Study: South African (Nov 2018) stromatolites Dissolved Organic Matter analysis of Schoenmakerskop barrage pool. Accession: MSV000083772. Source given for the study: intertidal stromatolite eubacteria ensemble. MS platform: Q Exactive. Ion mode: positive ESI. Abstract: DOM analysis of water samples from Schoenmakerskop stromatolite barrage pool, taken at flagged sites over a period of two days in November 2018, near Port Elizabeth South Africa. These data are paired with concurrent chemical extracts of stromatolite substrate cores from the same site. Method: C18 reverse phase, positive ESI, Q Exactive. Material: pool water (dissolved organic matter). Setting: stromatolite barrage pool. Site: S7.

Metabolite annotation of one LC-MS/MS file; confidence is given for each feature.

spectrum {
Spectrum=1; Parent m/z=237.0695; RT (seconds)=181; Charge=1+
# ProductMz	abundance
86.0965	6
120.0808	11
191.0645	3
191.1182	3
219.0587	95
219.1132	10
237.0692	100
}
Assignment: Best ion formula, uncertain: C11H13N2O2S+. (p = 0.53).
Assigned peaks: m/z 120.0808 C8H10N+; m/z 219.0587 C11H11N2OS+; m/z 237.0692 C11H13N2O2S+ (precursor)

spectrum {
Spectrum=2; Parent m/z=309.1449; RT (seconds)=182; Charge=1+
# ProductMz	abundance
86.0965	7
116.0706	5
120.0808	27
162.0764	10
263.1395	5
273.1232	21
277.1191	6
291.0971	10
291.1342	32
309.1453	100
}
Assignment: Likely formula C15H20N2O5 ([M+H]+, ion C15H21N2O5+). Likely class: Carboxylic acids and derivatives. (p = 0.96).
Assigned peaks: m/z 86.0965 C5H12N+; m/z 116.0706 C5H10NO2+; m/z 120.0808 C8H10N+; m/z 162.0764 C6H12NO4+; m/z 263.1395 C14H19N2O3+; m/z 273.1232 C15H17N2O3+; m/z 277.1191 C14H17N2O4+; m/z 291.1342 C15H19N2O4+; m/z 309.1453 C15H21N2O5+ (precursor)

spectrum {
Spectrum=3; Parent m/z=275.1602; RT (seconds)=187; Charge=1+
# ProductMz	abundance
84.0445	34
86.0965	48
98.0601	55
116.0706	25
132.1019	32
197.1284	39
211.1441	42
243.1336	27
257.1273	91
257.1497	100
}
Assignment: Likely formula C12H22N2O5 ([M+H]+, ion C12H23N2O5+). Likely class: Carboxylic acids and derivatives. (p = 0.96).
Assigned peaks: m/z 84.0445 C4H6NO+; m/z 86.0965 C5H12N+; m/z 98.0601 C5H8NO+; m/z 116.0706 C5H10NO2+; m/z 132.1019 C6H14NO2+; m/z 197.1284 C10H17N2O2+; m/z 211.1441 C11H19N2O2+; m/z 243.1336 C11H19N2O4+; m/z 257.1497 C12H21N2O4+

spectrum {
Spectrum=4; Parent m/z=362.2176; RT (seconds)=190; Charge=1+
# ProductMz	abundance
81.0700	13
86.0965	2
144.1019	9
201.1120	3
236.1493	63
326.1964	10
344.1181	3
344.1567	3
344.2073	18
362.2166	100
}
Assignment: Formula only (level 4): C17H31NO7, [M+H]+.
Assigned peaks: m/z 81.0700 C6H9+; m/z 144.1019 C7H14NO2+; m/z 201.1120 C10H17O4+; m/z 236.1493 C10H22NO5+; m/z 326.1964 C17H28NO5+; m/z 344.2073 C17H30NO6+; m/z 362.2166 C17H32NO7+ (precursor)

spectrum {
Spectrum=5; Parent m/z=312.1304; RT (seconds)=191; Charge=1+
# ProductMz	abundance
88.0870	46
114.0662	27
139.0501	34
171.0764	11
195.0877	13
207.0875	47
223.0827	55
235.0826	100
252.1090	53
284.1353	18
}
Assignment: Likely formula C12H17N5O5 ([M+H]+, ion C12H18N5O5+). (p = 0.87).
Assigned peaks: m/z 88.0870 C3H10N3+; m/z 114.0662 C4H8N3O+; m/z 139.0501 C6H7N2O2+; m/z 171.0764 C7H11N2O3+; m/z 195.0877 C8H11N4O2+; m/z 207.0875 C9H11N4O2+; m/z 223.0827 C9H11N4O3+; m/z 235.0826 C10H11N4O3+; m/z 252.1090 C10H14N5O3+; m/z 284.1353 C11H18N5O4+

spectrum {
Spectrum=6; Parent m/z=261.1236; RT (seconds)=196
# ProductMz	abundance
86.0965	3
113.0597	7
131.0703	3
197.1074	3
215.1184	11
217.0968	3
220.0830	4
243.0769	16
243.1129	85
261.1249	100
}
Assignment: Unassigned.

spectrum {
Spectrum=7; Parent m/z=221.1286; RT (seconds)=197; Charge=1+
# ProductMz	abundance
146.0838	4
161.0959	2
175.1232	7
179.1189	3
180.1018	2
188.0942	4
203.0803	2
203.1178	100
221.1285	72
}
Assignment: Likely formula C12H16N2O2 ([M+H]+, ion C12H17N2O2+). (p = 0.80).
Assigned peaks: m/z 175.1232 C11H15N2+; m/z 203.1178 C12H15N2O+; m/z 221.1285 C12H17N2O2+ (precursor)

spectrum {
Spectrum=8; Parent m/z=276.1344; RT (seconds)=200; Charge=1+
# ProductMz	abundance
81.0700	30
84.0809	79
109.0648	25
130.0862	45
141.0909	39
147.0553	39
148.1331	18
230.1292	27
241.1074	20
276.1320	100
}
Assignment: Likely formula C14H17N3O3 ([M+H]+, ion C14H18N3O3+). (p = 0.86).
Assigned peaks: m/z 81.0700 C6H9+; m/z 84.0809 C5H10N+; m/z 109.0648 C7H9O+; m/z 130.0862 C6H12NO2+; m/z 141.0909 C8H13O2+; m/z 147.0553 C8H7N2O+; m/z 230.1292 C13H16N3O+; m/z 276.1320 C14H18N3O3+ (precursor)

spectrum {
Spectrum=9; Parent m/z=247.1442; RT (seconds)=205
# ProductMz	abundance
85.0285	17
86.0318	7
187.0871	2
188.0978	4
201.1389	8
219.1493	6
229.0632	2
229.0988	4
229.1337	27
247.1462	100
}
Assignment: Unknown.

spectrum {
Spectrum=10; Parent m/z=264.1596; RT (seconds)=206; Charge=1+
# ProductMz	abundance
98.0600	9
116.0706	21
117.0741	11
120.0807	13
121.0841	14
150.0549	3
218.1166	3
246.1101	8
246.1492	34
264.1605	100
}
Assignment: Likely formula C15H21NO3 ([M+H]+, ion C15H22NO3+). (p = 0.92).
Chance of each structure for C15H21NO3 [M+H]+: Preubetain C, CN1C(CCC(=O)O)CC(O)C1Cc1ccccc1 0.41; CC1CC(O)C2C(O)C(O)CN2C1c1ccccc1 0.04; something else 0.55
Assigned peaks: m/z 98.0600 C5H8NO+; m/z 116.0706 C5H10NO2+; m/z 120.0807 C8H10N+; m/z 150.0549 C8H8NO2+; m/z 218.1166 C13H16NO2+; m/z 246.1492 C15H20NO2+; m/z 264.1605 C15H22NO3+ (precursor)

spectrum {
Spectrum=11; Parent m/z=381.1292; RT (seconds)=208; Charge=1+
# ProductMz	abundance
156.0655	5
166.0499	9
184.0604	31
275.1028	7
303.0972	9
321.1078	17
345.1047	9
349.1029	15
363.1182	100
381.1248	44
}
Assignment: Likely formula C17H20N2O8 ([M+H]+, ion C17H21N2O8+). (p = 0.79).
Assigned peaks: m/z 156.0655 C7H10NO3+; m/z 166.0499 C8H8NO3+; m/z 184.0604 C8H10NO4+; m/z 275.1028 C14H15N2O4+; m/z 303.0972 C15H15N2O5+; m/z 321.1078 C15H17N2O6+; m/z 349.1029 C16H17N2O7+; m/z 363.1182 C17H19N2O7+; m/z 381.1248 C17H21N2O8+ (precursor)

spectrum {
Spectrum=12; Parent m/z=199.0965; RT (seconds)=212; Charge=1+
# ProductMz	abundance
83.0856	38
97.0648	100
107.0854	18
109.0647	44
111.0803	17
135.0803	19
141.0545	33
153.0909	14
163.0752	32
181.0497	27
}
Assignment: Likely formula C10H14O4 ([M+H]+, ion C10H15O4+). (p = 0.82).
Assigned peaks: m/z 83.0856 C6H11+; m/z 97.0648 C6H9O+; m/z 107.0854 C8H11+; m/z 109.0647 C7H9O+; m/z 111.0803 C7H11O+; m/z 135.0803 C9H11O+; m/z 141.0545 C7H9O3+; m/z 153.0909 C9H13O2+; m/z 163.0752 C10H11O2+

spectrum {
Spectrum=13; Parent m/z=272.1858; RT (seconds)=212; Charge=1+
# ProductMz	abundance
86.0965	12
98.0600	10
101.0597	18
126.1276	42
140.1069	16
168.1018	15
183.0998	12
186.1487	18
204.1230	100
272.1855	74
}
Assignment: Best ion formula, uncertain: C14H26NO4+. (p = 0.59).
Assigned peaks: m/z 86.0965 C5H12N+; m/z 98.0600 C5H8NO+; m/z 101.0597 C5H9O2+; m/z 126.1276 C8H16N+; m/z 140.1069 C8H14NO+; m/z 168.1018 C9H14NO2+; m/z 186.1487 C10H20NO2+; m/z 204.1230 C9H18NO4+; m/z 272.1855 C14H26NO4+ (precursor)

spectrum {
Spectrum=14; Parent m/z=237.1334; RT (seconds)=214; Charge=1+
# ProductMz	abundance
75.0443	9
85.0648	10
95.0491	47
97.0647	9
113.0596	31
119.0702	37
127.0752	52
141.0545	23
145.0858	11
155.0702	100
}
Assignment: Likely formula C10H20O6 ([M+H]+, ion C10H21O6+). (p = 0.99).
Assigned peaks: m/z 75.0443 C3H7O2+; m/z 85.0648 C5H9O+; m/z 95.0491 C6H7O+; m/z 97.0647 C6H9O+; m/z 113.0596 C6H9O2+; m/z 119.0702 C5H11O3+; m/z 127.0752 C7H11O2+; m/z 141.0545 C7H9O3+; m/z 155.0702 C8H11O3+

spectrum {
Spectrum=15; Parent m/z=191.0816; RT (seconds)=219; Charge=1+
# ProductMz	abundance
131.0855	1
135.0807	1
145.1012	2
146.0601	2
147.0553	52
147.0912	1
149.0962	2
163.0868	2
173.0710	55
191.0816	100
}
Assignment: Likely formula C10H10N2O2 ([M+H]+, ion C10H11N2O2+). (p = 0.89).
Chance of each structure for C10H10N2O2 [M+H]+: 3-(2-Hydroxyethyl)quinazolin-4(3H)-one, O=c1c2ccccc2ncn1CCO 0.10; 2-[(1S)-1-hydroxyethyl]-1H-quinazolin-4-one, CC(O)c1nc(O)c2ccccc2n1 0.05; something else 0.85
Assigned peaks: m/z 147.0553 C8H7N2O+; m/z 173.0710 C10H9N2O+; m/z 191.0816 C10H11N2O2+ (precursor)

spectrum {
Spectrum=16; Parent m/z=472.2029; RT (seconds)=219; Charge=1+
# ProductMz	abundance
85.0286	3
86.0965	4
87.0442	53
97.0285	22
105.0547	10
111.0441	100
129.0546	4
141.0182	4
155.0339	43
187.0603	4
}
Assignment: Likely formula C18H30O13 ([M+NH4]+, ion C18H34NO13+). Likely class: Organooxygen compounds. (p = 0.99).
Assigned peaks: m/z 87.0442 C4H7O2+; m/z 97.0285 C5H5O2+; m/z 105.0547 C4H9O3+; m/z 111.0441 C6H7O2+; m/z 155.0339 C7H7O4+; m/z 187.0603 C8H11O5+

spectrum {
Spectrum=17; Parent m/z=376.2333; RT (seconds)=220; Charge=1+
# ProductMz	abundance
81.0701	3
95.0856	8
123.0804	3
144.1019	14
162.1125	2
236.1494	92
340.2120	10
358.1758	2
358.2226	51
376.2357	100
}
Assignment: No annotation.

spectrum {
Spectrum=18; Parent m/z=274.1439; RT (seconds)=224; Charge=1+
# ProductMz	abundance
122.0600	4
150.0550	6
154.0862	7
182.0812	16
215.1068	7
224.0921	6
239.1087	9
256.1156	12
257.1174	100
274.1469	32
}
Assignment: Composition C16H20NO3+; not identified further. (p = 1.00).
Assigned peaks: m/z 150.0550 C8H8NO2+; m/z 154.0862 C8H12NO2+; m/z 182.0812 C9H12NO3+; m/z 215.1068 C14H15O2+; m/z 257.1174 C16H17O3+; m/z 274.1469 C16H20NO3+ (precursor)

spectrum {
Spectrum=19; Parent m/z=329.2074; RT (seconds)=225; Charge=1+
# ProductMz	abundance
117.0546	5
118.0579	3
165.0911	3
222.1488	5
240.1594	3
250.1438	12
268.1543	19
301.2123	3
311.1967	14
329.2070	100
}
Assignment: Best ion formula, uncertain: C16H29N2O5+. (p = 0.63).
Assigned peaks: m/z 117.0546 C5H9O3+; m/z 165.0911 C10H13O2+; m/z 222.1488 C13H20NO2+; m/z 240.1594 C13H22NO3+; m/z 250.1438 C14H20NO3+; m/z 268.1543 C14H22NO4+; m/z 301.2123 C15H29N2O4+; m/z 311.1967 C16H27N2O4+; m/z 329.2070 C16H29N2O5+ (precursor)

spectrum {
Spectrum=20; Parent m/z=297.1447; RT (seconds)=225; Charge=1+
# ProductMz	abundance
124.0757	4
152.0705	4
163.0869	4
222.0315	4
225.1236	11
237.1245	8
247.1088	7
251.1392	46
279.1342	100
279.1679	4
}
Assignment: Likely formula C14H20N2O5 ([M+H]+, ion C14H21N2O5+). (p = 0.86).
Assigned peaks: m/z 225.1236 C11H17N2O3+; m/z 251.1392 C13H19N2O3+; m/z 279.1342 C14H19N2O4+
